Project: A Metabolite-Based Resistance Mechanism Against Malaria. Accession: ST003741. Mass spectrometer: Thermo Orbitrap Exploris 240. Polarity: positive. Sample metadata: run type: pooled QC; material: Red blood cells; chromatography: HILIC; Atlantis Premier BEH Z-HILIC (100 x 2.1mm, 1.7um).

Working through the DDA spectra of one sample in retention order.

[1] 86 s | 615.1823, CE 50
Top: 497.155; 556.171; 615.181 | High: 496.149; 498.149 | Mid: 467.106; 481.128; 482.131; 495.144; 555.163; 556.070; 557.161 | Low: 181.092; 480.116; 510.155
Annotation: Unknown.

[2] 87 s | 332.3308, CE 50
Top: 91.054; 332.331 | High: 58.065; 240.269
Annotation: Assigned ions: 240.269 C16H34N+, 91.054 C7H7+, 58.065 C3H8N+. The ion is C23H42N+.

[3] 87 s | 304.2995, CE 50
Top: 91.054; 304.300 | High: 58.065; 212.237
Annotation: Main product ions: 91.054 C7H7+, 58.065 C3H8N+. Benzododecinium, CCCCCCCCCCCC[N+](C)(C)Cc1ccccc1 or a close isomer (C21H38N, [M]+). Likely class: Benzene and substituted derivatives.
Structure candidates for C21H38N [M]+, most likely first: Benzododecinium, CCCCCCCCCCCC[N+](C)(C)Cc1ccccc1, p=0.97; other, p=0.03

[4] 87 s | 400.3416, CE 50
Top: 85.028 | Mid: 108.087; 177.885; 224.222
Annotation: The ion is C23H46NO4+. Likely class: Fatty Acyls.

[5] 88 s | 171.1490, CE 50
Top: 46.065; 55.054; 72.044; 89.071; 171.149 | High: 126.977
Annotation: Fragments: 89.071 C3H9N2O+, 72.044 C3H6NO+, 55.054 C4H7+, 46.065 C2H8N+. C9H19N2O+; most likely C9H18N2O as [M+H]+. No structure assigned. Likely class: Organic carbonic acids and derivatives.
Structure candidates for C9H18N2O [M+H]+, most likely first: 3-Cyclohexyl-1,1-dimethylurea, CN(C)C(=O)NC1CCCCC1, p=0.19; other, p=0.81

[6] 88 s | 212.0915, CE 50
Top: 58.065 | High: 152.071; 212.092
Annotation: Peaks explained: 152.071 C8H10NO2+, 58.065 C3H8N+. The ion is C10H14NO4+.

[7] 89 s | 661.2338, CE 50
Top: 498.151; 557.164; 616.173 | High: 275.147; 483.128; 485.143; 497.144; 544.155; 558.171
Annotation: No annotation.

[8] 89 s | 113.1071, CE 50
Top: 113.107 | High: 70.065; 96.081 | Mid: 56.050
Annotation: Assigned ions: 96.081 C6H10N+, 70.065 C4H8N+, 56.050 C3H6N+. The ion is C6H13N2+.
Structure candidates for C6H12N2 [M+H]+, most likely first: 2,4,5-trimethyl-2,3-dihydro-1H-imidazole, CC1=C(C)NC(C)N1, p=0.05; 5,6-dimethyl-1,2,3,6-tetrahydropyrazine, CC1=NCCNC1C, p=0.05; 1,2,3,6,7,8-hexahydro-1,4-diazocine, C1=NCCNCCC1, p=0.05; 1-[(2R)-pyrrolidin-2-yl]ethanimine, CC(=N)C1CCCN1, p=0.03; other, p=0.82

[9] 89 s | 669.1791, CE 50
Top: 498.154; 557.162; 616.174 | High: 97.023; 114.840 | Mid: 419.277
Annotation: No confident match or formula.

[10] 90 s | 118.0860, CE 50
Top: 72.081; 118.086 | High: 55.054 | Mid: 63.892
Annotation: Fragment formulas: 72.081 C4H10N+, 55.054 C4H7+. The ion is C5H12NO2+.

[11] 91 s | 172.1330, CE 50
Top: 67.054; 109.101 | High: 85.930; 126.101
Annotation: Peaks explained: 109.101 C8H13+, 67.054 C5H7+. The ion is C9H18NO2+.

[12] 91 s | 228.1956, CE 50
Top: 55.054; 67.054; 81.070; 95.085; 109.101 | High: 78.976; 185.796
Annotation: Fragment formulas: 109.101 C8H13+, 95.085 C7H11+, 67.054 C5H7+, 55.054 C4H7+. The ion is C13H26NO2+.

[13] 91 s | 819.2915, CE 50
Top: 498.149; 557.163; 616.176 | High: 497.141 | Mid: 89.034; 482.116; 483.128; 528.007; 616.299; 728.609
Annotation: Unknown.

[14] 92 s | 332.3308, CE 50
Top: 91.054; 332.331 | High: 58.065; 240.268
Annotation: Fragments: 240.268 C16H34N+, 91.054 C7H7+, 58.065 C3H8N+. Benzyl-dimethyl-tetradecylammonium, CCCCCCCCCCCCCC[N+](C)(C)Cc1ccccc1 or a close isomer (C23H42N, [M]+). Likely class: Benzene and substituted derivatives.
Structure candidates for C23H42N [M]+, most likely first: Benzyl-dimethyl-tetradecylammonium, CCCCCCCCCCCCCC[N+](C)(C)Cc1ccccc1, p=0.97; other, p=0.03

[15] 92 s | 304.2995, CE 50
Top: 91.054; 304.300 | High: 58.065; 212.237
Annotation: Assigned ions: 212.237 C14H30N+, 91.054 C7H7+, 58.065 C3H8N+. The ion is C21H38N+. Likely class: Benzene and substituted derivatives.

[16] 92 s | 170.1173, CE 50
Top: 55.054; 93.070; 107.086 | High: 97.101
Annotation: Fragment formulas: 107.086 C8H11+, 93.070 C7H9+, 55.054 C4H7+. The ion is C9H16NO2+.

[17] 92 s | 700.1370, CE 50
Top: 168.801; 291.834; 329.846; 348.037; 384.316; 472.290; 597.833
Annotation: Unassigned.

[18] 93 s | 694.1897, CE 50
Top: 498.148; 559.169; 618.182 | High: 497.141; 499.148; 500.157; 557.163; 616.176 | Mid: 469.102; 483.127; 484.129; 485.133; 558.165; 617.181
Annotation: Unknown.

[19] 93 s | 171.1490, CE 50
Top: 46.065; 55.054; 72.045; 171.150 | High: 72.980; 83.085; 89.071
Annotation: Fragments: 72.045 C3H6NO+, 55.054 C4H7+, 46.065 C2H8N+. The ion is C9H19N2O+. Likely class: Organic carbonic acids and derivatives.

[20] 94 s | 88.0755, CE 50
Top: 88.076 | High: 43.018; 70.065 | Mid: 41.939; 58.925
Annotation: Peaks explained: 70.065 C4H8N+, 43.018 C2H3O+. C4H10NO+; most likely C4H9NO as [M+H]+. No structure assigned.
Structure candidates for C4H9NO [M+H]+, most likely first: 2-(1-Aziridinyl)ethanol, OCCN1CC1, p=0.32; (1-methylaziridin-2-yl)methanol, CN1CC1CO, p=0.04; 3-aminobut-3-en-2-ol, C=C(N)C(C)O, p=0.04; other, p=0.60
